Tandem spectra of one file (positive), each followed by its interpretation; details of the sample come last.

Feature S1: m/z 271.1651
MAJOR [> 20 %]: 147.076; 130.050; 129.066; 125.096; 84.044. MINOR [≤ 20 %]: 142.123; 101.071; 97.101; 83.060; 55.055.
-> Likely formula C13H22N2O4 ([M+H]+, ion C13H23N2O4+). Class: Carboxylic acids and derivatives. Elutes at 156 s.
Peaks: 55.055: C4H7+ | 83.060: C4H7N2+ | 84.044: C4H6NO+ | 97.101: C7H13+ | 101.071: C4H9N2O+ | 125.096: C8H13O+ | 129.066: C5H9N2O2+ | 130.050: C5H8NO3+ | 142.123: C8H16NO+ | 147.076: C5H11N2O3+

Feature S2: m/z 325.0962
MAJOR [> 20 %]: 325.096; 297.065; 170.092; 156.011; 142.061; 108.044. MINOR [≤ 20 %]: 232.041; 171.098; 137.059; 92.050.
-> Likely formula C13H16N4O4S ([M+H]+, ion C13H17N4O4S+). Elutes at 204 s.
Peaks: 92.050: C6H6N+ | 108.044: C6H6NO+ | 137.059: C8H9O2+ | 142.061: C5H8N3O2+ | 156.011: C6H6NO2S+ | 170.092: C7H12N3O2+ | 297.065: C11H13N4O4S+ (C2H4 lost) | 325.096: C13H17N4O4S+ (precursor)
Ranked candidates for C13H16N4O4S [M+H]+: CCOc1nc(NS(=O)(=O)c2ccc(N)cc2)cc(OC)n1 (in silico) 0.09 | CCOc1cc(NS(=O)(=O)c2ccc(N)cc2)nc(OC)n1 (in silico) 0.05 | CCOc1cc(OC)nc(NS(=O)(=O)c2ccc(N)cc2)n1 (in silico) 0.03 | other 0.83

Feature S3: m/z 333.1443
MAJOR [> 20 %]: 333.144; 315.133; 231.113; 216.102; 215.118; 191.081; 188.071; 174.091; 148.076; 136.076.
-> Likely formula C17H20N2O5 ([M+H]+, ion C17H21N2O5+). Elutes at 170 s.
Peaks: 136.076: C8H10NO+ | 148.076: C9H10NO+ | 174.091: C11H12NO+ | 188.071: C11H10NO2+ | 191.081: C10H11N2O2+ | 215.118: C13H15N2O+ | 216.102: C13H14NO2+ | 231.113: C13H15N2O2+ | 315.133: C17H19N2O4+ (H2O lost) | 333.144: C17H21N2O5+ (precursor)

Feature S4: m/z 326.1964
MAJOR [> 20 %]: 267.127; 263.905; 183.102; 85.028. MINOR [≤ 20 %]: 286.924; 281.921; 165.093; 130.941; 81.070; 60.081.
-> CAR 10:3;O, C17H27NO5, [M+H]+; acylcarnitine by its class-specific fragments. Elutes at 192 s.
Peaks: 60.081: C3H10N+ | 81.070: C6H9+ | 85.028: C4H5O2+ | 183.102: C10H15O3+

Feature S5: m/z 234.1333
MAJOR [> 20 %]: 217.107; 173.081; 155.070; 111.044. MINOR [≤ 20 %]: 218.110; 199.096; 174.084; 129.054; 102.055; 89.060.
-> The ion is C10H20NO5+. Elutes at 134 s.
Peaks: 89.060: C4H9O2+ | 111.044: C6H7O2+ | 129.054: C6H9O3+ | 155.070: C8H11O3+ (C2H9NO2 lost) | 173.081: C8H13O4+ (C2H7NO lost) | 199.096: C10H15O4+ (H2O + NH3 lost) | 217.107: C10H17O5+ (NH3 lost)

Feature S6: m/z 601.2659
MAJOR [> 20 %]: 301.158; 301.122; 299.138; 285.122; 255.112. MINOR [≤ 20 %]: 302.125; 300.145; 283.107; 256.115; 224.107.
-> Likely formula C33H36N4O7 ([M+H]+, ion C33H37N4O7+). Elutes at 167 s.
Peaks: 224.107: C15H14NO+ | 255.112: C15H15N2O2+ | 283.107: C16H15N2O3+ | 285.122: C16H17N2O3+ | 299.138: C17H19N2O3+ | 300.145: C14H22NO6+ | 301.122: C21H17O2+ | 301.158: C22H21O+

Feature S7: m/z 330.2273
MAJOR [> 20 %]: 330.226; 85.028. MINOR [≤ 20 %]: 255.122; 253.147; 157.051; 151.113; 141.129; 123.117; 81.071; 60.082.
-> acylcarnitine; CAR 10:1;O; C17H31NO5; [M+H]+. Elutes at 157 s.
Peaks: 60.082: C3H10N+ | 81.071: C6H9+ | 85.028: C4H5O2+ | 123.117: C9H15+ | 330.226: C17H32NO5+ (precursor)

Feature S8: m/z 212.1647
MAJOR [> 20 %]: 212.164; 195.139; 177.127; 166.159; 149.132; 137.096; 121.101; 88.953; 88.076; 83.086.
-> The ion is C12H22NO2+. Elutes at 197 s.
Peaks: 83.086: C6H11+ | 88.076: C4H10NO+ | 121.101: C9H13+ (C3H9NO2 lost) | 137.096: C9H13O+ (C3H9NO lost) | 149.132: C11H17+ (CH5NO2 lost) | 166.159: C11H20N+ (CH2O2 lost) | 177.127: C12H17O+ (H2O + NH3 lost) | 195.139: C12H19O2+ (NH3 lost) | 212.164: C12H22NO2+ (precursor)

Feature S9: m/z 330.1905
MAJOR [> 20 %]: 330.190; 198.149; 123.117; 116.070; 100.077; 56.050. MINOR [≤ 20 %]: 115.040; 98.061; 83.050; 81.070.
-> The ion is C16H28NO6+. Elutes at 130 s.
Peaks: 56.050: C3H6N+ | 81.070: C6H9+ | 83.050: C5H7O+ | 98.061: C5H8NO+ | 100.077: C5H10NO+ | 116.070: C5H10NO2+ | 123.117: C9H15+ | 198.149: C11H20NO2+ | 330.190: C16H28NO6+ (precursor)

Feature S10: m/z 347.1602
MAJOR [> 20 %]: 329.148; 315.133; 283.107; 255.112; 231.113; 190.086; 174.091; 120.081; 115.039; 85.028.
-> Likely formula C18H22N2O5 ([M+H]+, ion C18H23N2O5+). Elutes at 211 s.
Peaks: 85.028: C4H5O2+ | 115.039: C5H7O3+ | 120.081: C8H10N+ | 174.091: C11H12NO+ | 190.086: C11H12NO2+ | 231.113: C13H15N2O2+ | 255.112: C15H15N2O2+ (C3H8O3 lost) | 283.107: C16H15N2O3+ (C2H8O2 lost) | 315.133: C17H19N2O4+ (CH4O lost) | 329.148: C18H21N2O4+ (H2O lost)

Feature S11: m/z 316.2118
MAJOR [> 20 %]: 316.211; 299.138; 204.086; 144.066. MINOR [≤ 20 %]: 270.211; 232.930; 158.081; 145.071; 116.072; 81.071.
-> Likely formula C16H29NO5 ([M+H]+, ion C16H30NO5+). Elutes at 202 s.
Peaks: 144.066: C6H10NO3+ | 158.081: C7H12NO3+ | 204.086: C8H14NO5+ | 316.211: C16H30NO5+ (precursor)

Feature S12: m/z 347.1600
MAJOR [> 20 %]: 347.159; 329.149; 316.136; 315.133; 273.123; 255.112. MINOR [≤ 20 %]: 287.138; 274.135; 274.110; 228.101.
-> The ion is C18H23N2O5+. Elutes at 122 s.
Peaks: 228.101: C14H14NO2+ | 255.112: C15H15N2O2+ (C3H8O3 lost) | 273.123: C15H17N2O3+ (C3H6O2 lost) | 274.110: C18H14N2O+• | 287.138: C16H19N2O3+ (C2H4O2 lost) | 315.133: C17H19N2O4+ (CH4O lost) | 329.149: C18H21N2O4+ (H2O lost) | 347.159: C18H23N2O5+ (precursor)

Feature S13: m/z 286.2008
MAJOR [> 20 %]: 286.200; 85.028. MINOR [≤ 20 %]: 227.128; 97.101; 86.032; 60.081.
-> The ion is C15H28NO4+. Elutes at 159 s.
Peaks: 60.081: C3H10N+ | 85.028: C4H5O2+ | 97.101: C7H13+ | 227.128: C12H19O4+ (C3H9N lost) | 286.200: C15H28NO4+ (precursor)

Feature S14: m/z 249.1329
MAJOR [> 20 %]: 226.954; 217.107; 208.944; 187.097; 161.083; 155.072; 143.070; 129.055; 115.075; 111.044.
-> Likely formula C11H20O6 ([M+H]+, ion C11H21O6+). Elutes at 145 s.
Peaks: 111.044: C6H7O2+ | 115.075: C6H11O2+ | 129.055: C6H9O3+ | 143.070: C7H11O3+ | 187.097: C9H15O4+ (C2H6O2 lost) | 217.107: C10H17O5+ (CH4O lost)
Ranked candidates for C11H20O6 [M+H]+: 6-O-[2-(2-hydroxyethoxy)ethyl] 1-O-methyl hexanedioate, COC(=O)CCCCC(=O)OCCOCCO (in silico) 0.07 | O=C(O)CCCCCC(=O)OCCOCCO (in silico) 0.04 | COCCOC(=O)CCCCC(=O)OCCO (in silico) 0.03 | other 0.86

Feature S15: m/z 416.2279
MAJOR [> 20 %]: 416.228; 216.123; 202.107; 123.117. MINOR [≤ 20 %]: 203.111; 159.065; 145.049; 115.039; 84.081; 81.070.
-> Likely formula C20H33NO8 ([M+H]+, ion C20H34NO8+). Elutes at 121 s.
Peaks: 81.070: C6H9+ | 84.081: C5H10N+ | 115.039: C5H7O3+ | 123.117: C9H15+ | 145.049: C6H9O4+ | 159.065: C7H11O4+ | 202.107: C9H16NO4+ | 216.123: C10H18NO4+ | 416.228: C20H34NO8+ (precursor)

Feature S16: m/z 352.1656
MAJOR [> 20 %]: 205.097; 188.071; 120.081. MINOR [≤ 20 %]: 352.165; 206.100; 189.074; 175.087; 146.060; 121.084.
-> [M+H]+ of H-phe-trp-oh (C20H21N3O3); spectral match. c1cccc2c(CC(NC(=O)C(N)Cc3ccccc3)C(=O)O)c[nH]c12. Elutes at 142 s.
Peaks: 120.081: C8H10N+ phenylalanine immonium | 146.060: C9H8NO+ | 175.087: C10H11N2O+ | 188.071: C11H10NO2+ (piece *C(Cc1c[nH]c2ccccc12)C(=O)O) | 205.097: C11H13N2O2+ (piece *NC(Cc1c[nH]c2ccccc12)C(=O)O) | 352.165: C20H22N3O3+ (precursor)

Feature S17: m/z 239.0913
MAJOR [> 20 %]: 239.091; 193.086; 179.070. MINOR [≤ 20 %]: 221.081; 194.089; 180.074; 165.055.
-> Likely formula C12H14O5 ([M+H]+, ion C12H15O5+). Elutes at 145 s.
Peaks: 165.055: C9H9O3+ (C3H6O2 lost) | 179.070: C10H11O3+ (C2H4O2 lost) | 193.086: C11H13O3+ (CH2O2 lost) | 221.081: C12H13O4+ (H2O lost) | 239.091: C12H15O5+ (precursor)
Ranked candidates for C12H14O5 [M+H]+: 3-carboxy-4-methyl-5-propylene-2-furanpropanoic acid, CC=Cc1oc(CCC(=O)O)c(C(=O)O)c1C 0.40 | 3,4-dimethyl-5-carboxyethyl-2-furanacrylic acid, Cc1c(C=CC(=O)O)oc(CCC(=O)O)c1C 0.05 | other 0.55

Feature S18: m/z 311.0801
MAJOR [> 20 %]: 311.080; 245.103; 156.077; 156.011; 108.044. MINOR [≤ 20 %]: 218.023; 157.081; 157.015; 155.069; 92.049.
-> Level 2: Sulfadimethoxine | C12H14N4O4S | [M+H]+ | COc1cc(NS(=O)(=O)c2ccc(N)cc2)nc(OC)n1 The isomer Sulfadoxine (COc1ncnc(NS(=O)(=O)c2ccc(N)cc2)c1OC) fits about as well. Elutes at 177 s.
Peaks: 92.049: C6H6N+ | 108.044: C6H6NO+ | 156.011: C6H6NO2S+ | 156.077: C6H10N3O2+ | 218.023: C6H8N3O4S+ (C6H7N lost) | 245.103: C12H13N4O2+ (H2O2S lost) | 311.080: C12H15N4O4S+ (precursor)

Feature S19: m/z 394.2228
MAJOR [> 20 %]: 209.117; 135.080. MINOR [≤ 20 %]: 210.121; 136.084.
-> Bisphenol A bis(2,3-dihydroxypropyl) ether, CC(C)(c1ccc(OCC(O)CO)cc1)c1ccc(OCC(O)CO)cc1; C21H28O6, [M+NH4]+. No standard was run. Class: Benzene and substituted derivatives. Elutes at 201 s.
Peaks: 135.080: C9H11O+ | 209.117: C12H17O3+ (piece *C(C)(C)c1ccc(OCC(O)CO)cc1)
Ranked candidates for C21H28O6 [M+NH4]+: Bisphenol A bis(2,3-dihydroxypropyl) ether, CC(C)(c1ccc(OCC(O)CO)cc1)c1ccc(OCC(O)CO)cc1 0.90 | other 0.10

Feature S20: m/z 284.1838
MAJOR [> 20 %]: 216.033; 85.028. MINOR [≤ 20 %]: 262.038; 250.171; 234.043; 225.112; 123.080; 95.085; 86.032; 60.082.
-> The ion is C15H26NO4+. Class: Fatty Acyls. Elutes at 135 s.
Peaks: 60.082: C3H10N+ | 85.028: C4H5O2+ | 95.085: C7H11+ | 123.080: C8H11O+ | 225.112: C12H17O4+ (C3H9N lost)

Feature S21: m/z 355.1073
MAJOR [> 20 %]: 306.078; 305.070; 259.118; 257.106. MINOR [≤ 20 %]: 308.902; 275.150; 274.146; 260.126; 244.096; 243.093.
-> Likely formula C14H18N4O5S ([M+H]+, ion C14H19N4O5S+). Elutes at 206 s.
Peaks: 243.093: C11H17NO3S+• | 244.096: C12H12N4O2+• | 257.106: C10H17N4O2S+ (C4H2O3 lost) | 259.118: C13H15N4O2+ (CH4O3S lost) | 260.126: C13H16N4O2+• | 275.150: C14H19N4O2+ (SO3 lost) | 305.070: C13H13N4O3S+ (CH6O2 lost) | 306.078: C13H14N4O3S+•

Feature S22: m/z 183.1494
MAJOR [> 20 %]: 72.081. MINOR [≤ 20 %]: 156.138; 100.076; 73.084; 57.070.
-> Likely formula C10H18N2O ([M+H]+, ion C10H19N2O+). Elutes at 168 s.
Peaks: 57.070: C4H9+ | 72.081: C4H10N+ | 100.076: C5H10NO+ (C5H9N lost) | 156.138: C9H18NO+ (HCN lost)

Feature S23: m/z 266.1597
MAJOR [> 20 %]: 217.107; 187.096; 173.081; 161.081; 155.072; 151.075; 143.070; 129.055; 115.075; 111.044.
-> Likely formula C11H20O6 ([M+NH4]+, ion C11H24NO6+). Elutes at 145 s.
Peaks: 111.044: C6H7O2+ | 115.075: C6H11O2+ | 129.055: C6H9O3+ | 143.070: C7H11O3+ | 151.075: C9H11O2+ | 161.081: C7H13O4+ | 173.081: C8H13O4+ (C3H11NO2 lost) | 187.096: C9H15O4+ (C2H9NO2 lost) | 217.107: C10H17O5+ (CH7NO lost)
Ranked candidates for C11H20O6 [M+NH4]+: O=C(O)CCCCCC(=O)OCCOCCO (in silico) 0.09 | 6-O-[2-(2-hydroxyethoxy)ethyl] 1-O-methyl hexanedioate, COC(=O)CCCCC(=O)OCCOCCO (in silico) 0.04 | COCCOC(=O)CCCCC(=O)OCCO (in silico) 0.03 | other 0.84

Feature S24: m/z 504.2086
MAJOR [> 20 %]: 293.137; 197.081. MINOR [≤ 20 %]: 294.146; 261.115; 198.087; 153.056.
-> Likely formula C22H30O12 ([M+NH4]+, ion C22H34NO12+). Elutes at 162 s.
Peaks: 153.056: C8H9O3+ | 197.081: C10H13O4+ | 198.087: C10H14O4+• | 293.137: C16H21O5+

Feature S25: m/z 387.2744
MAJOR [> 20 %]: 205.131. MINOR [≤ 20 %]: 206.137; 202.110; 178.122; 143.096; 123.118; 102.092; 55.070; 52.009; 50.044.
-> The ion is C20H36N4NaO2+. Elutes at 169 s.
Peaks: 102.092: C5H12NO+ | 178.122: C11H16NO+ | 202.110: C12H14N2O+• | 205.131: C10H18N2NaO+

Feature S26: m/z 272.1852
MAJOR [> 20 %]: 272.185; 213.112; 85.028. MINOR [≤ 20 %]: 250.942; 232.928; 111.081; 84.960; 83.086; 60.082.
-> acylcarnitine; CAR 7:1; C14H25NO4; [M+H]+. Elutes at 125 s.
Peaks: 60.082: C3H10N+ | 83.086: C6H11+ | 85.028: C4H5O2+ | 111.081: C7H11O+ | 213.112: C11H17O4+ (C3H9N lost) | 272.185: C14H26NO4+ (precursor)

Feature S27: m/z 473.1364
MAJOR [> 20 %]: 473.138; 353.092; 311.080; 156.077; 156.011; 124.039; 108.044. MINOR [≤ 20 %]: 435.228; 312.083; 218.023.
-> Likely formula C18H24N4O9S ([M+H]+, ion C18H25N4O9S+). Elutes at 138 s.
Peaks: 108.044: C6H6NO+ | 124.039: C6H6NO2+ | 156.011: C6H6NO2S+ | 156.077: C6H10N3O2+ | 473.138: C18H25N4O9S+ (precursor)
Ranked candidates for C18H24N4O9S [M+H]+: COc1cc(NS(=O)(=O)c2ccc(NC3OC(CO)C(O)C(O)C3O)cc2)nc(OC)n1 (in silico) 0.18 | other 0.82

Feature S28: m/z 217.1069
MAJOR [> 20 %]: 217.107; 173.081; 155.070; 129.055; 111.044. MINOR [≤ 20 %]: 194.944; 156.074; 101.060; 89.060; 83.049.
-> The ion is C10H17O5+. Elutes at 133 s.
Peaks: 83.049: C5H7O+ | 89.060: C4H9O2+ | 101.060: C5H9O2+ | 111.044: C6H7O2+ | 129.055: C6H9O3+ (C4H8O2 lost) | 155.070: C8H11O3+ (C2H6O2 lost) | 173.081: C8H13O4+ (C2H4O lost) | 217.107: C10H17O5+ (precursor)

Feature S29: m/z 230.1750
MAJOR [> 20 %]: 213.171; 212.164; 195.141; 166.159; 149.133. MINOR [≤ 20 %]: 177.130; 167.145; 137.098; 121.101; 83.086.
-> Likely formula C12H23NO3 ([M+H]+, ion C12H24NO3+). Class: Fatty Acyls. Elutes at 197 s.
Peaks: 83.086: C6H11+ | 121.101: C9H13+ | 149.133: C11H17+ (CH7NO3 lost) | 166.159: C11H20N+ (CH2O2 + H2O lost) | 212.164: C12H22NO2+ (H2O lost)
Ranked candidates for C12H23NO3 [M+H]+: 12-amino-12-oxododecanoic acid, NC(=O)CCCCCCCCCCC(=O)O (in silico) 0.21 | other 0.79

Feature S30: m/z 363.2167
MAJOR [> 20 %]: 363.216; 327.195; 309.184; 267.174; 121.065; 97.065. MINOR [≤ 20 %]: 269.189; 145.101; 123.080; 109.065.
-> [M+H]+ of Hydrocortisone (C21H30O5); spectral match. CC12CCC(=O)C=C1CCC1C2C(O)CC2(C)C1CCC2(O)C(=O)CO. Elutes at 192 s.
Peaks: 97.065: C6H9O+ | 109.065: C7H9O+ | 121.065: C8H9O+ | 123.080: C8H11O+ | 145.101: C11H13+ | 267.174: C19H23O+ (C2H8O4 lost) | 269.189: C19H25O+ (C2H6O4 lost) | 309.184: C21H25O2+ (3 H2O lost) | 327.195: C21H27O3+ (2 H2O lost) | 363.216: C21H31O5+ (precursor)

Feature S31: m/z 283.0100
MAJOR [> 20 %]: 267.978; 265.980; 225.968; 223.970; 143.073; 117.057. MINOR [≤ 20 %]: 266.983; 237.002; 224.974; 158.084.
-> Likely formula C11H11BrN2O2 ([M+H]+, ion C11H12BrN2O2+). Elutes at 125 s.
Peaks: 117.057: C8H7N+• | 143.073: C10H9N+• | 223.970: C9H7BrNO+ (C2H5NO lost) | 237.002: C10H10BrN2+ (CH2O2 lost) | 265.980: C11H9BrNO2+ (NH3 lost)
Ranked candidates for C11H11BrN2O2 [M+H]+: 5-Bromo-tryptophan, NC(Cc1c[nH]c2ccc(Br)cc12)C(=O)O 0.22 | 2-amino-3-(6-bromo-1H-indol-3-yl)propanoic acid, NC(Cc1c[nH]c2cc(Br)ccc12)C(=O)O 0.21 | other 0.57

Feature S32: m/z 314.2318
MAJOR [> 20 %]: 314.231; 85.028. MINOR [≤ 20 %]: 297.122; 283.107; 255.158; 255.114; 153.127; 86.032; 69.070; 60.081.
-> Fragments are those of a acylcarnitine. Mass fits CAR 10:1, C17H31NO4, as [M+H]+. Double-bond position and branching are not determined. Elutes at 210 s.
Peaks: 60.081: C3H10N+ | 85.028: C4H5O2+ | 153.127: C10H17O+ | 255.158: C14H23O4+ (C3H9N lost) | 314.231: C17H32NO4+ (precursor)

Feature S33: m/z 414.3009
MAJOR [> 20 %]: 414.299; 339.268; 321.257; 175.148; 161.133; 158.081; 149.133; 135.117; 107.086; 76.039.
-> The ion is C26H40NO3+. Possibly formed in the source. Elutes at 207 s.
Peaks: 76.039: C2H6NO2+ | 107.086: C8H11+ | 135.117: C10H15+ | 149.133: C11H17+ | 158.081: C7H12NO3+ | 161.133: C12H17+ | 175.148: C13H19+ | 321.257: C24H33+ (C2H7NO3 lost) | 339.268: C24H35O+ (C2H5NO2 lost) | 414.299: C26H40NO3+ (precursor)

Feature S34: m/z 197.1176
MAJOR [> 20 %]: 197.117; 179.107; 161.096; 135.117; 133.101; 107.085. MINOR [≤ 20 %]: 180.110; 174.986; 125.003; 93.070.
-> Level 2: Loliolide | C11H16O3 | [M+H]+ | C1=C2C(C)(C)CC(O)CC2(C)OC1=O. Elutes at 143 s.
Peaks: 93.070: C7H9+ | 107.085: C8H11+ (C3H6O3 lost) | 133.101: C10H13+ (CH2O2 + H2O lost) | 135.117: C10H15+ (CH2O3 lost) | 161.096: C11H13O+ (2 H2O lost) | 179.107: C11H15O2+ (H2O lost) | 197.117: C11H17O3+ (precursor)

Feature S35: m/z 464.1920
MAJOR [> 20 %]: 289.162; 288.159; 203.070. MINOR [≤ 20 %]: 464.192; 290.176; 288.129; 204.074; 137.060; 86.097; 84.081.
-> Likely formula C23H29NO9 ([M+H]+, ion C23H30NO9+). Elutes at 186 s.
Peaks: 137.060: C8H9O2+ | 203.070: C12H11O3+ | 288.129: C9H22NO9+ | 288.159: C17H22NO3+ | 464.192: C23H30NO9+ (precursor)
Ranked candidates for C23H29NO9 [M+H]+: COc1cc(C=CC=CC(=O)N2CCCCC2)ccc1OC1OC(C(=O)O)C(O)C(O)C1O (in silico) 0.21 | COc1ccc(C=CC=CC(=O)N2CCCCC2)cc1OC1OC(C(=O)O)C(O)C(O)C1O (in silico) 0.03 | other 0.76

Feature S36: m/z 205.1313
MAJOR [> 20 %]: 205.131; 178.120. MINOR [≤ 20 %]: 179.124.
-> The ion is C10H18N2NaO+. Elutes at 168 s.
Peaks: 178.120: C9H17NNaO+ (HCN lost) | 205.131: C10H18N2NaO+ (precursor)

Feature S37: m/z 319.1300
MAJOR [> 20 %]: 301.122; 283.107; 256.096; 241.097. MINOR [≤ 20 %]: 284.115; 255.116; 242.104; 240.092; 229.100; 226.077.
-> Likely formula C16H18N2O5 ([M+H]+, ion C16H19N2O5+). Elutes at 152 s.
Peaks: 241.097: C14H13N2O2+ (C2H6O3 lost) | 242.104: C11H16NO5+ (C5H3N lost) | 256.096: C15H14NO3+ (CH5NO2 lost) | 283.107: C16H15N2O3+ (2 H2O lost) | 284.115: C16H16N2O3+•
Ranked candidates for C16H18N2O5 [M+H]+: C=CC1=C(C)C(=O)NC1(O)C=C1NC(=O)C(CCC(=O)O)=C1C 0.19 | C=CC1=C(C)C(=O)NC1=CC1(O)NC(=O)C(CCC(=O)O)=C1C 0.08 | C=CC1=C(C)C(O)(C=C2NC(=O)C(CCC(=O)O)=C2C)NC1=O 0.06 | other 0.67

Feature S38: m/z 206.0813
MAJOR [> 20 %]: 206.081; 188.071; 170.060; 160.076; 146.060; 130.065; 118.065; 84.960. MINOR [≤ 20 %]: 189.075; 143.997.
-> Neutral formula C11H11NO3 ([M+H]+); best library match Indolelactic acid, SMILES O=C(O)C(O)Cc1c[nH]c2ccccc12. Elutes at 135 s.
Peaks: 118.065: C8H8N+ (piece *c1c[nH]c2ccccc12) | 130.065: C9H8N+ indolylmethyl (quinolinium) | 146.060: C9H8NO+ (C2H4O2 lost) | 160.076: C10H10NO+ (CH2O2 lost) | 170.060: C11H8NO+ (2 H2O lost) | 188.071: C11H10NO2+ (H2O lost) | 206.081: C11H12NO3+ (precursor)

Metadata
Species: Homo sapiens
Instrument: Q Exactive
Preparation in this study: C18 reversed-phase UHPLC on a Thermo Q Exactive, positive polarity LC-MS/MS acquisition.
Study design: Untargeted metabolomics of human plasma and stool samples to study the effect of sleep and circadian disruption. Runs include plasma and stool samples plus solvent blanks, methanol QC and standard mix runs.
Method: C18 RP-UHPLC, positive mode, Q Exactive
Material: blood plasma
Study: ONR HumanStudy
MassIVE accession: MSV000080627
